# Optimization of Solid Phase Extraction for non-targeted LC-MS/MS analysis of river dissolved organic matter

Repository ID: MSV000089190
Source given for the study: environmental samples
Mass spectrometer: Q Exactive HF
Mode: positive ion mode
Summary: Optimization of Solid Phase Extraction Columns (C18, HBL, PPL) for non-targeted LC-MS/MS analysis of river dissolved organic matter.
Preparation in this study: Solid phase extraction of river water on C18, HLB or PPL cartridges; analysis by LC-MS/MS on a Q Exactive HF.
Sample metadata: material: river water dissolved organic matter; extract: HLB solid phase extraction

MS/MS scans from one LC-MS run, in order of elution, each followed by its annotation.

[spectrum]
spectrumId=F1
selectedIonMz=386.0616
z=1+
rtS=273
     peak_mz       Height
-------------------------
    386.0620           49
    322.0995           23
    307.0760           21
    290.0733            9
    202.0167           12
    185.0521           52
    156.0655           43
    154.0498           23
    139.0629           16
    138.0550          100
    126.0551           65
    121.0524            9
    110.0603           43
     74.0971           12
Ion C15H14F2N3O5S+, likely [M+H]+ of C15H13F2N3O5S; structure open.
Ranked candidates for C15H13F2N3O5S [M+H]+: COc1c(CS(=O)(=O)c2nc3ccc(OC(F)F)cc3[nH]2)[nH]ccc1=O (in silico): 0.18; not listed: 0.82

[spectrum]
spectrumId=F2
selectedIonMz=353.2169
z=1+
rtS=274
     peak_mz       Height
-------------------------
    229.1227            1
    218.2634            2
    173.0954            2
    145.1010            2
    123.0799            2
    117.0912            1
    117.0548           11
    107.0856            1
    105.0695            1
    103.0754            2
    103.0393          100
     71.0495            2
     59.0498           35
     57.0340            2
Composition C16H33O8+; not identified further.

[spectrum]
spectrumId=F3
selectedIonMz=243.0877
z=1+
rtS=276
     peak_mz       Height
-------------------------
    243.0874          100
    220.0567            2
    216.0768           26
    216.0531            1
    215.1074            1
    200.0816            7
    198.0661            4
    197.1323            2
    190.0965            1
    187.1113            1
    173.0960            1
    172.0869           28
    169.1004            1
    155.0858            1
Formula C12H10N4O2, ion [M+H]+. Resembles lumichrome (Cc1cc2nc3[nH]c(=O)[nH]c(=O)c3nc2cc1C) but not peak for peak; possibly an isomer.

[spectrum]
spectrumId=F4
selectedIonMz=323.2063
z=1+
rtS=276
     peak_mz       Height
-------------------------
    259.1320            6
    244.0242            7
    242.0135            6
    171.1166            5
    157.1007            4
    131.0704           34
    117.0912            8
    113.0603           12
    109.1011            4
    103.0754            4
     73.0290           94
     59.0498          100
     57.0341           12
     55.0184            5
Ion C15H31O7+, likely [M+H]+ of C15H30O7; structure open.

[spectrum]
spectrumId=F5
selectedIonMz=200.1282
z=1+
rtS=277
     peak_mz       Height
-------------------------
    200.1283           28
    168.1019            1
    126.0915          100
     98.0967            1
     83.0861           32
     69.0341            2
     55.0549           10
Ion C10H18NO3+, likely [M+H]+ of C10H17NO3; structure open.

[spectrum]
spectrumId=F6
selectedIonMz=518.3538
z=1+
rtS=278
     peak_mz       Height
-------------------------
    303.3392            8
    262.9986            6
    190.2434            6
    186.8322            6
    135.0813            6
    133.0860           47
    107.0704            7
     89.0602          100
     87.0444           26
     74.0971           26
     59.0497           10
Composition C23H52NO11+; not identified further. Likely class: Organooxygen compounds.

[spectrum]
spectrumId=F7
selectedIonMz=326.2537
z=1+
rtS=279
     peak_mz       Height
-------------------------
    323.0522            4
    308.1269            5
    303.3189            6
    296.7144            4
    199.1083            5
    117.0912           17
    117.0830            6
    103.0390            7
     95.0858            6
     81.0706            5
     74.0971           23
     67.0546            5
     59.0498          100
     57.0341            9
Composition C15H36NO6+; not identified further.

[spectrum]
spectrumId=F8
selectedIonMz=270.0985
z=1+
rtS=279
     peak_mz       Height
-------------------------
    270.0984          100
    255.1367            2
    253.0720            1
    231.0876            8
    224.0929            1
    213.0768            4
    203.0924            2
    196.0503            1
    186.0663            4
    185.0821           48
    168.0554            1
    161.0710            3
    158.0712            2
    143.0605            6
Ion C13H12N5O2+, likely [M+H]+ of C13H11N5O2; structure open.
Ranked candidates for C13H11N5O2 [M+H]+: Cn1c(=O)[nH]c2nc(N)c(-c3ccccc3)nc2c1=O (in silico): 0.15; Cn1nc(-c2ccccc2)nc2c(=O)n(C)c(=O)nc1-2: 0.06; not listed: 0.79

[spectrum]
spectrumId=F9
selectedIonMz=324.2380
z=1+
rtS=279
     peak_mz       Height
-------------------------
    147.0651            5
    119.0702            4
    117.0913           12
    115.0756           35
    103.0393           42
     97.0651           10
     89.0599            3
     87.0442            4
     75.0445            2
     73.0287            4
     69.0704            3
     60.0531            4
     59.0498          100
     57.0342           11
Ion C15H34NO6+, likely [M+NH4]+ of C15H30O6; structure open.

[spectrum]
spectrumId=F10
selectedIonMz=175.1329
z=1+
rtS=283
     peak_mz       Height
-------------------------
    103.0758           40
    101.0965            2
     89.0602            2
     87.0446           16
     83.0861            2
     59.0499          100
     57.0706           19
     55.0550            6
Composition C9H19O3+; not identified further.

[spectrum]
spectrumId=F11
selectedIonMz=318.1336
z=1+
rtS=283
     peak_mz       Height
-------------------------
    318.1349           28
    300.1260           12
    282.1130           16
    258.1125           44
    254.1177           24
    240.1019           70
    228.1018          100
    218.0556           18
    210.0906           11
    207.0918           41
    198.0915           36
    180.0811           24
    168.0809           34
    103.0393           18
Ion formula probably C17H20NO5+.

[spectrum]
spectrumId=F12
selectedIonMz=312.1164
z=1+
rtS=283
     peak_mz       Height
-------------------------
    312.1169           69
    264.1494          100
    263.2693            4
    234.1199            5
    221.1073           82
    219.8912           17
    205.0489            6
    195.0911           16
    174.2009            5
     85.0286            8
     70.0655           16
Ion C17H18N3OS+, likely [M+H]+ of C17H17N3OS; structure open.
Ranked candidates for C17H17N3OS [M+H]+: 6-piperazin-1-ylbenzo[b][1,4]benzothiazepine 11-oxide, O=S1c2ccccc2N=C(N2CCNCC2)c2ccccc21: 0.59; not listed: 0.41

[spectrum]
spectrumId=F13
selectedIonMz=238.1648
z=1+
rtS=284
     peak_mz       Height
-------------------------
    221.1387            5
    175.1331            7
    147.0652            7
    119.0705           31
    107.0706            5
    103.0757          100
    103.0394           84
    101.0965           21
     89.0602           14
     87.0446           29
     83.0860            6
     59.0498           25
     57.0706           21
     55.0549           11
Ion C10H24NO5+, likely [M+NH4]+ of C10H20O5; structure open.
Ranked candidates for C10H20O5 [M+NH4]+: 2-[2-(2-butoxyethoxy)ethoxy]acetic acid, CCCCOCCOCCOCC(=O)O: 0.42; not listed: 0.58

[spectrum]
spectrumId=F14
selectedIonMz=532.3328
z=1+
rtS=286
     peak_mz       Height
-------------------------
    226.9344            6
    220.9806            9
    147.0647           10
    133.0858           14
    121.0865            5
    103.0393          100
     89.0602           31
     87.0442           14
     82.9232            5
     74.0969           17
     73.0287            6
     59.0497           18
Ion C23H50NO12+, likely [M+NH4]+ of C23H46O12; structure open.

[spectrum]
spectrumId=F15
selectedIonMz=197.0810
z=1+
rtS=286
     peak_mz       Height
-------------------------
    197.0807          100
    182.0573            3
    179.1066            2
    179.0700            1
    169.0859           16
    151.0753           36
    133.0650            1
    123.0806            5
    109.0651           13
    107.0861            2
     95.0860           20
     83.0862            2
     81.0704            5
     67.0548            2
Tentative: Cantharidin (C10H12O4, [M+H]+), CC12C(=O)OC(=O)C1(C)C1CCC2O1, or a close isomer.

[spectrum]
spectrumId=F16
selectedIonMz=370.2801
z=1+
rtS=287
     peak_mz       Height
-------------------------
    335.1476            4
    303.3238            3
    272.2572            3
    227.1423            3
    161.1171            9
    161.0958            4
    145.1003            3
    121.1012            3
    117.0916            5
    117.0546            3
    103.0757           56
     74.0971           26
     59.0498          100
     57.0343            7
Composition C17H40NO7+; not identified further.

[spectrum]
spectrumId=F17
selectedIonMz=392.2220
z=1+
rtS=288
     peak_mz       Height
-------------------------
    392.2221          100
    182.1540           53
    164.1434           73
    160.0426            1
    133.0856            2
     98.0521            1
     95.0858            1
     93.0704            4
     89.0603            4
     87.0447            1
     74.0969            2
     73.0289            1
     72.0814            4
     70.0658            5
Putatively Trospium (C25H30NO3, [M]+): C1CC[N+]2(C1)C1CCC2CC(OC(=O)C(O)(c2ccccc2)c2ccccc2)C1

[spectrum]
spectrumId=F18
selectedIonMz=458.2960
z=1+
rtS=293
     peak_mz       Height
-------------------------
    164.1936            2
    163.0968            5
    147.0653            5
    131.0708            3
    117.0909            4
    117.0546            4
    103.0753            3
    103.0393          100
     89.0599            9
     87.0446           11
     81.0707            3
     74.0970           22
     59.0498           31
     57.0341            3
Composition C20H44NO10+; not identified further.

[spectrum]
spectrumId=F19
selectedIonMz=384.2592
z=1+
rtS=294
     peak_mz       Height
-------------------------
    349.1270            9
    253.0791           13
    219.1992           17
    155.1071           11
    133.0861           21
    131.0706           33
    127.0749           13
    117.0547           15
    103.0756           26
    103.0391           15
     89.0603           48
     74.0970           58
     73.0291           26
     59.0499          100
Composition C17H38NO8+; not identified further.

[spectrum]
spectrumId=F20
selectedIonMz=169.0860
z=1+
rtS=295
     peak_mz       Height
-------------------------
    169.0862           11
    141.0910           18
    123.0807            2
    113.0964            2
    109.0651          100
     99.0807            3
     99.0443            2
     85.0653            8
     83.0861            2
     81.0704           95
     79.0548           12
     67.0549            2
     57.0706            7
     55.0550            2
Composition C9H13O3+; not identified further.

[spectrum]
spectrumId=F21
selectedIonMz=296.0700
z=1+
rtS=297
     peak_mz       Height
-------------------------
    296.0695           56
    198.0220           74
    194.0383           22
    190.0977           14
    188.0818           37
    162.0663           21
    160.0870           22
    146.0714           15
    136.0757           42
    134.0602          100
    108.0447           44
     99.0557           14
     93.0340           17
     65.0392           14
[M+H]+ of Acetyl-sulfamethoxazole (C12H13N3O4S); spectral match. CC(=O)Nc1ccc(S(=O)(=O)Nc2cc(C)on2)cc1

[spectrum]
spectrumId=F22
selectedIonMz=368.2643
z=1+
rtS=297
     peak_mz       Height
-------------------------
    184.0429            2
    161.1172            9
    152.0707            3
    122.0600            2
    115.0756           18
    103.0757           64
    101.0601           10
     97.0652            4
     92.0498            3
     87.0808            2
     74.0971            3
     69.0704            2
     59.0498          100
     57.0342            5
Ion C17H38NO7+, likely [M+NH4]+ of C17H34O7; structure open.

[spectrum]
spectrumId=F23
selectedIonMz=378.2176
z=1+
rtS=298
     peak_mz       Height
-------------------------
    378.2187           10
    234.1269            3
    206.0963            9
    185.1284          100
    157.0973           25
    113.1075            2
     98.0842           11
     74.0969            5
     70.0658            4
Ion C23H28N3O2+, likely [M+H]+ of C23H27N3O2; structure open.
Ranked candidates for C23H27N3O2 [M+H]+: O=C(O)CN1CCN(CCCN2c3ccccc3C=Cc3ccccc32)CC1 (in silico): 0.22; not listed: 0.78

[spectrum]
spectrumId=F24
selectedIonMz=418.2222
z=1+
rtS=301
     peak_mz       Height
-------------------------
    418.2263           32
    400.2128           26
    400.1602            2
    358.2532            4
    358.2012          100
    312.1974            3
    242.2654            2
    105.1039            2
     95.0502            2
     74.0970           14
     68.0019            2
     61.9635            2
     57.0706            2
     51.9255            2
Composition C23H32NO6+; not identified further.

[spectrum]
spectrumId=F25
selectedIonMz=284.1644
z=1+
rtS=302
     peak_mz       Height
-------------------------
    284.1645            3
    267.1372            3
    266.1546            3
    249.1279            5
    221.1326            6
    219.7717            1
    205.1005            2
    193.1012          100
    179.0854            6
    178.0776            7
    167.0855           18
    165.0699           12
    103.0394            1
Composition C18H22NO2+; not identified further. Likely class: Benzene and substituted derivatives.

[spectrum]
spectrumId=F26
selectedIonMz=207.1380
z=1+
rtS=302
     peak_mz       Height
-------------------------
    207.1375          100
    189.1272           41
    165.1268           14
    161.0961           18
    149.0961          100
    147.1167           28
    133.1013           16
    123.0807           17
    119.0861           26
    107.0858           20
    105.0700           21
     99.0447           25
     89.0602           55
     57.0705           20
Composition C13H19O2+; not identified further.
Ranked candidates for C13H18O2 [M+H]+: 3,5,5-trimethyl-4-[(E)-3-oxobut-1-enyl]cyclohex-3-en-1-one, CC(=O)C=CC1=C(C)CC(=O)CC1(C)C: 0.06; 4-Oxo-b-ionone, CC(=O)C=CC1=C(C)C(=O)CCC1(C)C: 0.04; not listed: 0.90

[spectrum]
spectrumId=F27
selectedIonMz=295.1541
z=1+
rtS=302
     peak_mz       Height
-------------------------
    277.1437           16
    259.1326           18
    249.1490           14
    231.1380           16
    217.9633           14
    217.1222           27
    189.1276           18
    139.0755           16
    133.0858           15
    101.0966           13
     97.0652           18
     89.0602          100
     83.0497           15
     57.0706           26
Ion C16H23O5+, likely [M+H]+ of C16H22O5; structure open.

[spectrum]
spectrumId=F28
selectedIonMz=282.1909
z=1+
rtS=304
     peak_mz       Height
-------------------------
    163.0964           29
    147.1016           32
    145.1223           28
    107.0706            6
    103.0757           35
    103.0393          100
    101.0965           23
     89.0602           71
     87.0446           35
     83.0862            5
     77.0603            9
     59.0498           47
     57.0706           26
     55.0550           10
Ion C12H28NO6+, likely [M+NH4]+ of C12H24O6; structure open. Likely class: Carboxylic acids and derivatives.
Ranked candidates for C12H24O6 [M+NH4]+: 2-[2-[2-(2-butoxyethoxy)ethoxy]ethoxy]acetic acid, CCCCOCCOCCOCCOCC(=O)O: 0.51; not listed: 0.49

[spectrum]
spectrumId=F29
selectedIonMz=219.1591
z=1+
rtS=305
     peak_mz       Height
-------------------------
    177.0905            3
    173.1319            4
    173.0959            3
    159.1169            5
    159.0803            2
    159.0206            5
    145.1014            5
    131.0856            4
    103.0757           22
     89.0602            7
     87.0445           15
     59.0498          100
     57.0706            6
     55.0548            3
Composition C11H23O4+; not identified further.

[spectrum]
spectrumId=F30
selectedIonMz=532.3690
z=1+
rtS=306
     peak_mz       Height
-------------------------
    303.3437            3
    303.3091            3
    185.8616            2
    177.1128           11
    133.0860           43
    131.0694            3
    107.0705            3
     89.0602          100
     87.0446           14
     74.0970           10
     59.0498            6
Ion C24H54NO11+, likely [M+NH4]+ of C24H50O11; structure open. Likely class: Organooxygen compounds.
Ranked candidates for C24H50O11 [M+NH4]+: CC(CO)OCC(C)OCC(C)OCC(C)OCCOCCOCCOCCOCCOCCO (in silico): 0.08; CCCCOCCOCCOCCOCCOCCOCCOCCOCCOCCOCCO: 0.08; CCC(C)OCCOCCOCCOCCOCCOCCOCCOCCOCCOCCO: 0.04; not listed: 0.80
